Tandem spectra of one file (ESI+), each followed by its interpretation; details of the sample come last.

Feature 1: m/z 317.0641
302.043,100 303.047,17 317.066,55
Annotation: Ion formula C16H13O7+; adduct and structure open. Class: Flavonoids. Eluted at 8.6 min.

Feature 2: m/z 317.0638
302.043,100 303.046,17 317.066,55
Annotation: Ion formula C16H13O7+; adduct and structure open. Class: Flavonoids. Eluted at 8.6 min.

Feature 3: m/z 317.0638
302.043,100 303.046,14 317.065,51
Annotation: Ion formula C16H13O7+; adduct and structure open. Eluted at 8.6 min.

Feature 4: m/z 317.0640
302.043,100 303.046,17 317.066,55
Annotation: Ion formula C16H13O7+; adduct and structure open. Eluted at 8.6 min.

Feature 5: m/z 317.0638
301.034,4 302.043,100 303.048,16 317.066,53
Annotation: Ion formula C16H13O7+; adduct and structure open. Class: Flavonoids. Eluted at 8.7 min.
Annotated peaks: 317.066 = precursor | 301.034 = C15H9O7+ (loss of CH4)

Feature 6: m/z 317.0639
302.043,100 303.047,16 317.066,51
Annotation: Ion formula C16H13O7+; adduct and structure open. Class: Flavonoids. Eluted at 8.7 min.

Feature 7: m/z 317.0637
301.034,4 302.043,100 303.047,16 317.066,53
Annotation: Ion formula C16H13O7+; adduct and structure open. Class: Flavonoids. Eluted at 8.7 min.
Annotated peaks: 317.066 = precursor | 301.034 = C15H9O7+ (loss of CH4)

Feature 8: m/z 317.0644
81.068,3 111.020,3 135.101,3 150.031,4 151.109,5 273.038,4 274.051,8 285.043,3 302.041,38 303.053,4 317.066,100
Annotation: Ion formula C16H13O7+; adduct and structure open. Eluted at 9.7 min.
Annotated peaks: 317.066 = precursor | 303.053 = C15H11O7+ (loss of CH2) | 285.043 = C15H9O6+ (loss of CH4O) | 273.038 = C14H9O6+ (loss of C2H4O)

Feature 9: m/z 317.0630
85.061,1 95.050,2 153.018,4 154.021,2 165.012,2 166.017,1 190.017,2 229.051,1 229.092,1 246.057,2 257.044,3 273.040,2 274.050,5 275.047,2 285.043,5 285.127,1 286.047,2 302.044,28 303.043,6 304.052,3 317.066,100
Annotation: Ion formula C16H13O7+; adduct and structure open. Class: Flavonoids. Eluted at 9.7 min.
Annotated peaks: 317.066 = precursor | 285.043 = C15H9O6+ (loss of CH4O) | 273.040 = C14H9O6+ (loss of C2H4O) | 257.044 = C14H9O5+ (loss of C2H4O2) | 229.051 = C13H9O4+ (loss of C3H4O3) | 153.018 = C7H5O4+ (loss of C9H8O3) | 95.050 = C6H7O+

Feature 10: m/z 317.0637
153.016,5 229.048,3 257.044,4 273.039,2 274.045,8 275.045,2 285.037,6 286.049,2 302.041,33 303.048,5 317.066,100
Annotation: Ion formula C16H13O7+; adduct and structure open. Class: Flavonoids. Eluted at 9.7 min.
Annotated peaks: 317.066 = precursor | 303.048 = C15H11O7+ (loss of CH2) | 273.039 = C14H9O6+ (loss of C2H4O) | 257.044 = C14H9O5+ (loss of C2H4O2) | 229.048 = C13H9O4+ (loss of C3H4O3)

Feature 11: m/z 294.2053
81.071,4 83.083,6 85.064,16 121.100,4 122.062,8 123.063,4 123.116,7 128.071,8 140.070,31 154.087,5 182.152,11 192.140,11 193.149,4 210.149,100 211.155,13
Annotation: Likely formula C17H27NO3 ([M+H]+, ion C17H28NO3+). Eluted at 10.0 min.
Annotated peaks: 210.149 = C12H20NO2+ (loss of C5H8O) | 192.140 = C12H18NO+ (loss of C5H10O2) | 182.152 = C11H20NO+ (loss of C6H8O2) | 154.087 = C8H12NO2+ (loss of C9H16O) | 140.070 = C7H10NO2+ (loss of C10H18O) | 128.071 = C6H10NO2+ (loss of C11H18O) | 123.116 = C9H15+ (loss of C8H13NO3) | 121.100 = C9H13+ (loss of C8H15NO3) | 85.064 = C5H9O+ | 81.071 = C6H9+

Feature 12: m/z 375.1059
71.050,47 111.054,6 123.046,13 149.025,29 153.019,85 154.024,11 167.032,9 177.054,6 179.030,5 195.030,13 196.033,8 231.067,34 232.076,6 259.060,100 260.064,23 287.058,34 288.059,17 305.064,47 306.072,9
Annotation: Likely formula C19H18O8 ([M+H]+, ion C19H19O8+). Class: Flavonoids. Eluted at 10.8 min.
Annotated peaks: 305.064 = C15H13O7+ (loss of C4H6O) | 287.058 = C15H11O6+ (loss of C4H8O2) | 259.060 = C14H11O5+ (loss of C5H8O3) | 231.067 = C13H11O4+ (loss of C6H8O4) | 195.030 = C9H7O5+ (loss of C10H12O3) | 177.054 = C10H9O3+ (loss of C9H10O5) | 153.019 = C7H5O4+ | 149.025 = C8H5O3+ | 123.046 = C7H7O2+ | 71.050 = C4H7O+

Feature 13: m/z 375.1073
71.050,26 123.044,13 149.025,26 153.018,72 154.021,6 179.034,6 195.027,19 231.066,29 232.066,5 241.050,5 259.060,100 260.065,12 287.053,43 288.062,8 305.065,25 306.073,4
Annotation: Likely formula C19H18O8 ([M+H]+, ion C19H19O8+). Class: Flavonoids. Eluted at 10.8 min.
Annotated peaks: 305.065 = C15H13O7+ (loss of C4H6O) | 287.053 = C15H11O6+ (loss of C4H8O2) | 259.060 = C14H11O5+ (loss of C5H8O3) | 241.050 = C14H9O4+ (loss of C5H10O4) | 231.066 = C13H11O4+ (loss of C6H8O4) | 179.034 = C9H7O4+ (loss of C10H12O4) | 153.018 = C7H5O4+ | 149.025 = C8H5O3+ | 123.044 = C7H7O2+ | 71.050 = C4H7O+

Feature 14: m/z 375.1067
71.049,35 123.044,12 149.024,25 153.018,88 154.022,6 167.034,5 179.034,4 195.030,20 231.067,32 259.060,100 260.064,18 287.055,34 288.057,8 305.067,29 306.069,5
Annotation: Likely formula C19H18O8 ([M+H]+, ion C19H19O8+). Class: Flavonoids. Eluted at 10.8 min.
Annotated peaks: 305.067 = C15H13O7+ (loss of C4H6O) | 287.055 = C15H11O6+ (loss of C4H8O2) | 259.060 = C14H11O5+ (loss of C5H8O3) | 231.067 = C13H11O4+ (loss of C6H8O4) | 195.030 = C9H7O5+ (loss of C10H12O3) | 179.034 = C9H7O4+ (loss of C10H12O4) | 167.034 = C8H7O4+ | 153.018 = C7H5O4+ | 149.024 = C8H5O3+ | 123.044 = C7H7O2+ | 71.049 = C4H7O+

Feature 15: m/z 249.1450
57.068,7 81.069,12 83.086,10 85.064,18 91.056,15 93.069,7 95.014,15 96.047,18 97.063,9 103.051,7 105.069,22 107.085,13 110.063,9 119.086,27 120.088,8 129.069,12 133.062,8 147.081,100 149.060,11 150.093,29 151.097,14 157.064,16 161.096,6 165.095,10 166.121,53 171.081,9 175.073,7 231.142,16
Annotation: No annotation. Eluted at 11.0 min.

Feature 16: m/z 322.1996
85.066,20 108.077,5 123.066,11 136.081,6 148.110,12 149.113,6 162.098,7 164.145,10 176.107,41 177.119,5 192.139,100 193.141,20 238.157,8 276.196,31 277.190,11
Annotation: Ion formula C18H28NO4+; adduct and structure open. Eluted at 11.0 min.
Annotated peaks: 276.196 = C17H26NO2+ (loss of CH2O2) | 192.139 = C12H18NO+ (loss of C6H10O3) | 176.107 = C11H14NO+ (loss of C7H14O3) | 164.145 = C11H18N+ (loss of C7H10O4) | 123.066 = C4H11O4+ (loss of C14H17N) | 85.066 = C5H9O+

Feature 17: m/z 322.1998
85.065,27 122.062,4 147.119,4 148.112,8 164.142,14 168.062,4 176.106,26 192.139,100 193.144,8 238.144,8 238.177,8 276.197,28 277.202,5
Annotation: Ion formula C18H28NO4+; adduct and structure open. Eluted at 11.0 min.
Annotated peaks: 276.197 = C17H26NO2+ (loss of CH2O2) | 238.144 = C13H20NO3+ (loss of C5H8O) | 192.139 = C12H18NO+ (loss of C6H10O3) | 176.106 = C11H14NO+ (loss of C7H14O3) | 164.142 = C11H18N+ (loss of C7H10O4) | 148.112 = C10H14N+ (loss of C8H14O4) | 122.062 = C7H8NO+ | 85.065 = C5H9O+

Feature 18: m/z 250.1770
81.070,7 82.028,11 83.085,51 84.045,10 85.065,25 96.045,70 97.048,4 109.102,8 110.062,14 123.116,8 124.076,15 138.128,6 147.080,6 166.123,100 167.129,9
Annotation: Precursor ion composition C15H24NO2+; no structure assigned. Eluted at 11.0 min.
Annotated peaks: 166.123 = C10H16NO+ (loss of C5H8O) | 147.080 = C10H11O+ (loss of C5H13NO) | 138.128 = C9H16N+ (loss of C6H8O2) | 124.076 = C7H10NO+ (loss of C8H14O) | 123.116 = C9H15+ (loss of C6H9NO2) | 110.062 = C6H8NO+ (loss of C9H16O) | 109.102 = C8H13+ (loss of C7H11NO2) | 96.045 = C5H6NO+ (loss of C10H18O) | 85.065 = C5H9O+ (loss of C10H15NO) | 84.045 = C4H6NO+ (loss of C11H18O) | 83.085 = C6H11+ (loss of C9H13NO2) | 82.028 = C4H4NO+ (loss of C11H20O) | 81.070 = C6H9+ (loss of C9H15NO2)

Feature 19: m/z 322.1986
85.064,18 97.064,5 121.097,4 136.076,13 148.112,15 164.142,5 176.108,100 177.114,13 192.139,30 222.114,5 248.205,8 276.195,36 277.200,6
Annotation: Ion formula C18H28NO4+; adduct and structure open. Eluted at 11.1 min.
Annotated peaks: 276.195 = C17H26NO2+ (loss of CH2O2) | 222.114 = C12H16NO3+ (loss of C6H12O) | 192.139 = C12H18NO+ (loss of C6H10O3) | 176.108 = C11H14NO+ (loss of C7H14O3) | 148.112 = C10H14N+ (loss of C8H14O4) | 136.076 = C8H10NO+ (loss of C10H18O3) | 97.064 = C6H9O+ | 85.064 = C5H9O+

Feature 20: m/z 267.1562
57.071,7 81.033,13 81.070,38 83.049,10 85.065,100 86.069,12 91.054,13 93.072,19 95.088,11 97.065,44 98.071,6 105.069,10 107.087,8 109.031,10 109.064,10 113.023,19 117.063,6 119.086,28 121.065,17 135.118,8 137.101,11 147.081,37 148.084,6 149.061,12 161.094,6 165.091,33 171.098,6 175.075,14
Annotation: Ion formula C15H23O4+; adduct and structure open. Eluted at 11.2 min.
Annotated peaks: 165.091 = C10H13O2+ (loss of C5H10O2) | 149.061 = C9H9O2+ (loss of C6H14O2) | 147.081 = C10H11O+ (loss of C5H12O3) | 135.118 = C10H15+ (loss of C5H8O4) | 121.065 = C8H9O+ (loss of C7H14O3) | 119.086 = C9H11+ (loss of C6H12O4) | 113.023 = C5H5O3+ (loss of C10H18O) | 109.064 = C7H9O+ (loss of C8H14O3) | 109.031 = C6H5O2+ (loss of C9H18O2) | 107.087 = C8H11+ (loss of C7H12O4) | 105.069 = C8H9+ (loss of C7H14O4) | 97.065 = C6H9O+ (loss of C9H14O3) | 95.088 = C7H11+ (loss of C8H12O4) | 93.072 = C7H9+ (loss of C8H14O4) | 91.054 = C7H7+ (loss of C8H16O4) | 85.065 = C5H9O+ (loss of C10H14O3) | 83.049 = C5H7O+ (loss of C10H16O3) | 81.070 = C6H9+ (loss of C9H14O4) | 81.033 = C5H5O+ (loss of C10H18O3) | 57.071 = C4H9+

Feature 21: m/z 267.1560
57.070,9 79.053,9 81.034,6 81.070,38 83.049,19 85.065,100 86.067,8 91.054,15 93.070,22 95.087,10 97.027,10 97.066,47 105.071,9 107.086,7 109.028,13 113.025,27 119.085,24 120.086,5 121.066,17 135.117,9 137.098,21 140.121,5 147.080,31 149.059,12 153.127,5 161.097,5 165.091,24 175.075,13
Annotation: Ion formula C15H23O4+; adduct and structure open. Eluted at 11.2 min.
Annotated peaks: 165.091 = C10H13O2+ (loss of C5H10O2) | 161.097 = C11H13O+ (loss of C4H10O3) | 153.127 = C10H17O+ (loss of C5H6O3) | 149.059 = C9H9O2+ (loss of C6H14O2) | 147.080 = C10H11O+ (loss of C5H12O3) | 137.098 = C9H13O+ (loss of C6H10O3) | 135.117 = C10H15+ (loss of C5H8O4) | 121.066 = C8H9O+ (loss of C7H14O3) | 119.085 = C9H11+ (loss of C6H12O4) | 113.025 = C5H5O3+ (loss of C10H18O) | 109.028 = C6H5O2+ (loss of C9H18O2) | 107.086 = C8H11+ (loss of C7H12O4) | 105.071 = C8H9+ (loss of C7H14O4) | 97.066 = C6H9O+ (loss of C9H14O3) | 97.027 = C5H5O2+ (loss of C10H18O2) | 95.087 = C7H11+ (loss of C8H12O4) | 93.070 = C7H9+ (loss of C8H14O4) | 91.054 = C7H7+ (loss of C8H16O4) | 85.065 = C5H9O+ (loss of C10H14O3) | 83.049 = C5H7O+ (loss of C10H16O3) | 81.070 = C6H9+ (loss of C9H14O4) | 81.034 = C5H5O+ (loss of C10H18O3) | 79.053 = C6H7+ (loss of C9H16O4) | 57.070 = C4H9+

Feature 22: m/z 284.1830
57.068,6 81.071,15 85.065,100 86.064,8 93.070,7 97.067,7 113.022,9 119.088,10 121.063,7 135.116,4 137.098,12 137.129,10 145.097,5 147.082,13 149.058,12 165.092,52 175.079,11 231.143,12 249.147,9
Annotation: Likely formula C15H22O4 ([M+NH4]+, ion C15H26NO4+). Eluted at 11.2 min.
Annotated peaks: 249.147 = C15H21O3+ (loss of H2O + NH3) | 165.092 = C10H13O2+ (loss of C5H13NO2) | 149.058 = C9H9O2+ (loss of C6H17NO2) | 147.082 = C10H11O+ (loss of C5H15NO3) | 137.098 = C9H13O+ (loss of C6H13NO3) | 135.116 = C10H15+ (loss of C5H11NO4) | 121.063 = C8H9O+ (loss of C7H17NO3) | 119.088 = C9H11+ (loss of C6H15NO4) | 113.022 = C5H5O3+ (loss of C10H21NO) | 97.067 = C6H9O+ (loss of C9H17NO3) | 93.070 = C7H9+ (loss of C8H17NO4) | 85.065 = C5H9O+ (loss of C10H17NO3) | 81.071 = C6H9+

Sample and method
Sample origin: Myoporum bateae
Mass spectrometer: micrOTOF-Q II
Setting: southeastern temperate
Phylogenetic clade: ag
Material: leaf extract
Dataset: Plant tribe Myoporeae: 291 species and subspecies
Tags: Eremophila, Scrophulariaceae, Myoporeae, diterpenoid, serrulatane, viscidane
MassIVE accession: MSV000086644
